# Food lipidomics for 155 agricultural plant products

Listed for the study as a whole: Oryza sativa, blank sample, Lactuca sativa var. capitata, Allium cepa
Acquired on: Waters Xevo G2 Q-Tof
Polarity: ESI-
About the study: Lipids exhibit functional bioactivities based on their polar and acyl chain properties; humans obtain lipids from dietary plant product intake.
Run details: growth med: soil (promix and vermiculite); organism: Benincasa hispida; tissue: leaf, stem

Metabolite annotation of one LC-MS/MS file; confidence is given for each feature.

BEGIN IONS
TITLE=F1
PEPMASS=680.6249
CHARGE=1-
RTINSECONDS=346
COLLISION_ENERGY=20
680.6227 100 C42H82NO5- precursor
383.3547 43 C24H47O3-
337.3471 29 C23H45O-
426.3968 15 C26H52NO3-
438.3966 14 C27H52NO3-
384.3549 9
383.3256 6
338.3557 6
383.4581 6
382.3735 5
378.3738 4 C25H48NO-
253.2121 3
265.2140 3
260.2470 3
333.3319 3
662.5858 3
385.3749 2
427.4048 2
390.4509 2
424.3711 2
254.2112 2 C15H28NO2-
266.2219 2
END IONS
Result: Likely formula C42H83NO5 ([M-H]-, ion C42H82NO5-). Estimated probability 0.95.

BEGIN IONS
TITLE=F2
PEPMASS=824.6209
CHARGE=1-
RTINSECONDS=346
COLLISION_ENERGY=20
277.2174 100 C18H29O2-
367.3621 50
824.6274 42 C47H87NO8P- precursor
278.2245 15
368.3641 10
564.4112 4
368.3942 4
234.2288 4
279.2317 2
140.0168 2
328.9431 1
END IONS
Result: Likely formula C47H88NO8P ([M-H]-, ion C47H87NO8P-). Likely class: Glycerophospholipids. Estimated probability 1.00.

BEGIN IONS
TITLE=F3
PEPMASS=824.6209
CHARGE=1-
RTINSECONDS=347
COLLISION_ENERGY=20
277.2196 100 C18H29O2-
824.6198 40 C47H87NO8P- precursor
367.3610 19 C24H47O2-
278.2261 10
368.3701 7
367.3910 3
368.3434 2
196.0356 2
474.2838 2
546.3989 1
456.2344 1
140.0177 1
END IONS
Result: Likely formula C47H88NO8P ([M-H]-, ion C47H87NO8P-). Estimated probability 1.00.

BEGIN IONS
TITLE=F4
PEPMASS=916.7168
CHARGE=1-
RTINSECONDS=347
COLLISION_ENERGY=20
870.6993 100 C50H96NO10- loss of CH2O2
466.4347 98
872.7008 38
871.7164 32
131.0302 19
END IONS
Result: Likely formula C50H97NO10 ([M+HCOO]-, ion C51H98NO12-). Likely class: Sphingolipids. Estimated probability 0.99.

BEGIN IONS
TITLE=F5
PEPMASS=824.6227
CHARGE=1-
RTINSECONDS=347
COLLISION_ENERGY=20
277.2190 100 C18H29O2-
824.6187 33 C47H87NO8P- precursor
367.3560 29 C24H47O2-
278.2224 18
564.4099 7
368.3629 3
474.2572 2
564.4477 2
279.2293 1
196.0384 1
565.4156 1
547.4048 1
385.7071 1
END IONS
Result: Lipid: PE 18:3_24:0 (C47H88NO8P, [M-H]-). Double-bond positions are not determined.

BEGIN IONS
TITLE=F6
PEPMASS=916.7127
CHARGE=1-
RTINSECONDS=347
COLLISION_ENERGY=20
870.7106 100 C50H96NO10- loss of CH2O2
792.6342 36
532.1491 34
113.0261 28
871.6797 27 C49H93NO11-•
101.0250 25 C4H5O3-
161.0508 25
466.4185 24 C33H54O-•
690.6263 22 C40H84NO7-
END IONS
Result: The ion is C51H98NO12-. Estimated probability 0.97.

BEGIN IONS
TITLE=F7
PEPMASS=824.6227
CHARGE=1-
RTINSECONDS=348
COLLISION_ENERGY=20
277.2188 100 C18H29O2-
367.3596 53 C24H47O2-
824.6240 53 C47H87NO8P- precursor
278.2156 19
368.3679 15
279.2283 9
564.4045 6 C29H59NO7P-
140.0142 3
278.3182 2
196.0424 2
565.4240 1
277.9642 1
400.2234 1
144.8826 1
277.1820 1
END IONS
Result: Likely formula C47H88NO8P ([M-H]-, ion C47H87NO8P-). Estimated probability 1.00.

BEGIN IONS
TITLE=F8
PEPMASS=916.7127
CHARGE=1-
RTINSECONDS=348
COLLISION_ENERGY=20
870.7070 100 C50H96NO10- loss of CH2O2
871.7059 75
113.0248 20 C5H5O3-
840.6813 16 C45H94NO12- loss of C6H4
872.7975 13
885.5008 9
END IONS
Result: The ion is C51H98NO12-. Likely class: Sphingolipids. Estimated probability 0.98.

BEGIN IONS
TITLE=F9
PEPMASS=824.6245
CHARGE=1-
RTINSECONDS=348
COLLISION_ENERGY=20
277.2188 100 C18H29O2-
824.6316 46
367.3575 41 C24H47O2-
278.2213 13
368.3681 13
279.2246 4
140.0174 3
179.1940 2
196.0316 2
767.5669 2
456.2826 1
277.1818 1
544.2317 1
END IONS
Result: Likely formula C47H88NO8P ([M-H]-, ion C47H87NO8P-). Estimated probability 1.00.

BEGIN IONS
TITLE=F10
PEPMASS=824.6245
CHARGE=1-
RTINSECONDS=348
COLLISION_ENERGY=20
277.2174 100 C18H29O2-
824.6197 42 C47H87NO8P- precursor
367.3611 32 C24H47O2-
278.2153 14
368.3709 11
564.3949 8
277.3147 6
196.0332 4
370.6987 4
368.3396 4
671.4842 3
233.2352 2
279.2270 2
277.2908 2
546.4263 2
407.7561 1
140.0079 1
764.5167 1
END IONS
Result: Likely formula C47H88NO8P ([M-H]-, ion C47H87NO8P-). Likely class: Glycerophospholipids. Estimated probability 0.99.

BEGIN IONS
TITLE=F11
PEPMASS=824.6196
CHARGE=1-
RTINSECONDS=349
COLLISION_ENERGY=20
277.2197 100
824.6173 60 C47H87NO8P- precursor
367.3609 43 C24H47O2-
278.2230 23
279.8991 11
140.0168 10
564.4067 7 C29H59NO7P-
368.3798 5
368.3579 4
279.2305 4
281.2567 4
369.3722 2
339.3281 2
368.7557 2
565.3932 2
278.3128 2
279.2967 2
196.0374 2
456.2522 1
619.8571 1
785.8648 1
233.2164 1
END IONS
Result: Lipid: PE 18:3_24:0 (C47H88NO8P, [M-H]-).

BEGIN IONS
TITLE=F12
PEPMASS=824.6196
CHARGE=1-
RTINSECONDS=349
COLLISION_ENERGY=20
277.2195 100 C18H29O2-
824.6246 71 C47H87NO8P- precursor
367.3619 38
278.2226 33
368.3625 11
140.0133 8
196.0409 7
564.4150 6
565.4102 3
544.1906 3
277.8652 2
146.9687 2
234.2343 2
456.2483 2
306.0773 1
366.3354 1
531.9785 1
643.7645 1
279.2321 1
END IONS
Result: Level 3: PE 18:3_24:0 | C47H88NO8P | [M-H]-.

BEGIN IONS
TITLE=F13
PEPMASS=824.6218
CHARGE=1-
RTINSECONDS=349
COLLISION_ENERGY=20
277.2180 100 C18H29O2-
824.6215 48 C47H87NO8P- precursor
367.3658 31
278.2245 18
367.3484 11
279.2306 4
369.3659 2
231.0829 2
275.2032 2
271.0593 2
564.4163 2
429.6866 1
277.1831 1
282.2701 1
767.5295 1
101.9499 1
END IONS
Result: Likely formula C47H88NO8P ([M-H]-, ion C47H87NO8P-). Estimated probability 0.98.

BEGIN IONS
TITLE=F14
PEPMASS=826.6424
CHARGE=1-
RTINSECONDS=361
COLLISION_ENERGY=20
279.2350 100 C18H31O2-
826.6401 52 C47H89NO8P- precursor
367.3582 34 C24H47O2-
280.2381 26
368.3640 12
564.4092 11
565.5441 3
281.2494 2
565.4071 2
140.0095 2
281.2340 1
196.0375 1
279.3167 1
END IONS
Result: Likely formula C47H90NO8P ([M-H]-, ion C47H89NO8P-). Estimated probability 1.00.

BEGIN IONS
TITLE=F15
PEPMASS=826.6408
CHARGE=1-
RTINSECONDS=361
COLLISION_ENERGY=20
279.2351 100 C18H31O2-
826.6346 40 C47H89NO8P- precursor
367.3603 37 C24H47O2-
280.2371 21
368.3624 12
564.4227 2
281.2506 1
564.3743 1
END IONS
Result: Likely formula C47H90NO8P ([M-H]-, ion C47H89NO8P-). Estimated probability 1.00.

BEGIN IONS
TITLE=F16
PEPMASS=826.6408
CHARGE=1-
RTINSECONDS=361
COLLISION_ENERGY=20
279.2336 100 C18H31O2-
826.6407 55 C47H89NO8P- precursor
367.3603 40 C24H47O2-
280.2397 19
368.3636 10
815.2170 4
564.4094 4
196.0361 3
546.3917 2
369.3591 2
565.4156 2
572.6168 1
279.1968 1
END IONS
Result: Likely formula C47H90NO8P ([M-H]-, ion C47H89NO8P-). Estimated probability 1.00.

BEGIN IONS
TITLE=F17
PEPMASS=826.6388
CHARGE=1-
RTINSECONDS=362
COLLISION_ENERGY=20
279.2349 100 C18H31O2-
826.6401 45 C47H89NO8P- precursor
367.3625 35
280.2376 21
368.3665 14
564.3998 4 C29H59NO7P-
281.2408 3
196.0381 3
279.3055 2
565.4272 1
279.1425 1
END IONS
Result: Likely formula C47H90NO8P ([M-H]-, ion C47H89NO8P-). Likely class: Glycerophospholipids. Estimated probability 1.00.

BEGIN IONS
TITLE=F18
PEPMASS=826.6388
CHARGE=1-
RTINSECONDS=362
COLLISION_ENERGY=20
279.2338 100 C18H31O2-
826.6304 45 C47H89NO8P- precursor
367.3617 29
280.2376 11
368.3668 7
564.4130 3
281.2383 3
196.0420 2
140.0102 1
END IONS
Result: Likely formula C47H90NO8P ([M-H]-, ion C47H89NO8P-). Estimated probability 1.00.

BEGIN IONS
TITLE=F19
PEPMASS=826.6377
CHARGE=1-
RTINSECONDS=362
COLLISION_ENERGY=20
279.2345 100 C18H31O2-
826.6344 42 C47H89NO8P- precursor
367.3629 33
280.2392 14
368.3642 8
279.3070 3
564.4207 3
281.2456 2
476.2822 2
367.4382 2
196.0407 1
140.0125 1
END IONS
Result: Likely formula C47H90NO8P ([M-H]-, ion C47H89NO8P-). Estimated probability 1.00.

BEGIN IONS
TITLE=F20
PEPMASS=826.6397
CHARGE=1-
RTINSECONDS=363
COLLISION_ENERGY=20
279.2356 100
367.3622 45
826.6410 40 C47H89NO8P- precursor
280.2400 17
368.3655 14
564.4068 5 C29H59NO7P-
565.4124 4
281.2415 3
196.0407 2
547.4087 1
546.3885 1
END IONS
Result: Likely formula C47H90NO8P ([M-H]-, ion C47H89NO8P-). Estimated probability 1.00.
